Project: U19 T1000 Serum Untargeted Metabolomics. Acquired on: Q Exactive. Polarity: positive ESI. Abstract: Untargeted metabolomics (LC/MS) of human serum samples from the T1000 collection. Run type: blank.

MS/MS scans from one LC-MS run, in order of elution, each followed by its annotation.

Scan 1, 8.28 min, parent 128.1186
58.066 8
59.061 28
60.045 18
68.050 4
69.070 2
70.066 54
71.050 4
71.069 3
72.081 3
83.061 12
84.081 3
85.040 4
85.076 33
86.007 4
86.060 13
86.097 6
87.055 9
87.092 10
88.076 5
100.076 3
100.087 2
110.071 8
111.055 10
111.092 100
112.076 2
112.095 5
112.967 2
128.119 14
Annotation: Composition C6H14N3+; not identified further.
Peak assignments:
- m/z 128.119 C6H14N3+ precursor
- m/z 111.092 C6H11N2+ (NH3 lost)
- m/z 87.092 C4H11N2+ (C2H3N lost)
- m/z 86.097 C5H12N+ (CH2N2 lost)
- m/z 85.076 C4H9N2+ (C2H5N lost)
- m/z 83.061 C4H7N2+ (C2H7N lost)
- m/z 70.066 C4H8N+ (C2H6N2 lost)
- m/z 59.061 C2H7N2+ (C4H7N lost)
- m/z 58.066 C3H8N+ (C3H6N2 lost)
Possible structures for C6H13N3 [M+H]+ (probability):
- 2-(2-methyl-4,5-dihydroimidazol-1-yl)ethanamine, CC1=NCCN1CCN 10%
- other 90%

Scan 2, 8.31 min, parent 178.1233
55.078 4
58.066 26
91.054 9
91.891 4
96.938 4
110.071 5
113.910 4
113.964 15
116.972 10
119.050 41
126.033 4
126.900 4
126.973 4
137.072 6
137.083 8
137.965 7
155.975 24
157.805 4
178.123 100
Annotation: Composition C11H16NO+; not identified further.
Peak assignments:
- m/z 178.123 C11H16NO+ precursor
- m/z 137.083 C8H11NO+•
- m/z 119.050 C8H7O+ (C3H9N lost)
- m/z 91.054 C7H7+ (C4H9NO lost)
- m/z 58.066 C3H8N+ (C8H8O lost)
Possible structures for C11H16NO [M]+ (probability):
- (2-formylphenyl)methyl-trimethylazanium, C[N+](C)(C)Cc1ccccc1C=O 21%
- (3-formylphenyl)methyl-trimethylazanium, C[N+](C)(C)Cc1cccc(C=O)c1 14%
- trimethyl(phenacyl)azanium, C[N+](C)(C)CC(=O)c1ccccc1 13%
- (4-formylphenyl)methyl-trimethylazanium, C[N+](C)(C)Cc1ccc(C=O)cc1 5%
- other 47%

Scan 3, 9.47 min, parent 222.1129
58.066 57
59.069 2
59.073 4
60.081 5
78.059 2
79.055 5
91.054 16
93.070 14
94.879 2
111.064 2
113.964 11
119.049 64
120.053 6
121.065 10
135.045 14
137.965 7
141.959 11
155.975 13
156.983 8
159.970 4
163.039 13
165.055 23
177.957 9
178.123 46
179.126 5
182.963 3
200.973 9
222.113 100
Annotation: Composition C12H16NO3+; not identified further.
Peak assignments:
- m/z 222.113 C12H16NO3+ precursor
- m/z 178.123 C11H16NO+ (CO2 lost)
- m/z 165.055 C9H9O3+ (C3H7N lost)
- m/z 163.039 C9H7O3+ (C3H9N lost)
- m/z 135.045 C8H7O2+ (C4H9NO lost)
- m/z 121.065 C8H9O+ (C4H7NO2 lost)
- m/z 119.049 C8H7O+ (C4H9NO2 lost)
- m/z 93.070 C7H9+ (C5H7NO3 lost)
- m/z 91.054 C7H7+ (C5H9NO3 lost)
- m/z 79.055 C6H7+ (C6H9NO3 lost)
- m/z 60.081 C3H10N+ (C9H6O3 lost)
- m/z 58.066 C3H8N+ (C9H8O3 lost)

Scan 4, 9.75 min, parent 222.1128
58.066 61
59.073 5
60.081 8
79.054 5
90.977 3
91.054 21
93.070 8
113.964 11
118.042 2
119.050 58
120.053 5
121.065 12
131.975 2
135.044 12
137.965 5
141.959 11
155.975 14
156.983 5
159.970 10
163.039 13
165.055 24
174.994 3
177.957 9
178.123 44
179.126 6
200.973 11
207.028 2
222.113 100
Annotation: Composition C12H16NO3+; not identified further.
Peak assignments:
- m/z 222.113 C12H16NO3+ precursor
- m/z 178.123 C11H16NO+ (CO2 lost)
- m/z 165.055 C9H9O3+ (C3H7N lost)
- m/z 163.039 C9H7O3+ (C3H9N lost)
- m/z 135.044 C8H7O2+ (C4H9NO lost)
- m/z 121.065 C8H9O+ (C4H7NO2 lost)
- m/z 119.050 C8H7O+ (C4H9NO2 lost)
- m/z 93.070 C7H9+ (C5H7NO3 lost)
- m/z 91.054 C7H7+ (C5H9NO3 lost)
- m/z 79.054 C6H7+ (C6H9NO3 lost)
- m/z 60.081 C3H10N+ (C9H6O3 lost)
- m/z 58.066 C3H8N+ (C9H8O3 lost)

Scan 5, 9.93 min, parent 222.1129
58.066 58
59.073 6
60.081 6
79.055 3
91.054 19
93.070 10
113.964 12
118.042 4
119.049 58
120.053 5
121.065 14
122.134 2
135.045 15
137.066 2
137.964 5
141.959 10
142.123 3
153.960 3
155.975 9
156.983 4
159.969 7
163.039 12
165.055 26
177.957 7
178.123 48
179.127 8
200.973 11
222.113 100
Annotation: Composition C12H16NO3+; not identified further.
Peak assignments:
- m/z 222.113 C12H16NO3+ precursor
- m/z 178.123 C11H16NO+ (CO2 lost)
- m/z 165.055 C9H9O3+ (C3H7N lost)
- m/z 163.039 C9H7O3+ (C3H9N lost)
- m/z 135.045 C8H7O2+ (C4H9NO lost)
- m/z 121.065 C8H9O+ (C4H7NO2 lost)
- m/z 119.049 C8H7O+ (C4H9NO2 lost)
- m/z 93.070 C7H9+ (C5H7NO3 lost)
- m/z 91.054 C7H7+ (C5H9NO3 lost)
- m/z 79.055 C6H7+ (C6H9NO3 lost)
- m/z 60.081 C3H10N+ (C9H6O3 lost)
- m/z 58.066 C3H8N+ (C9H8O3 lost)
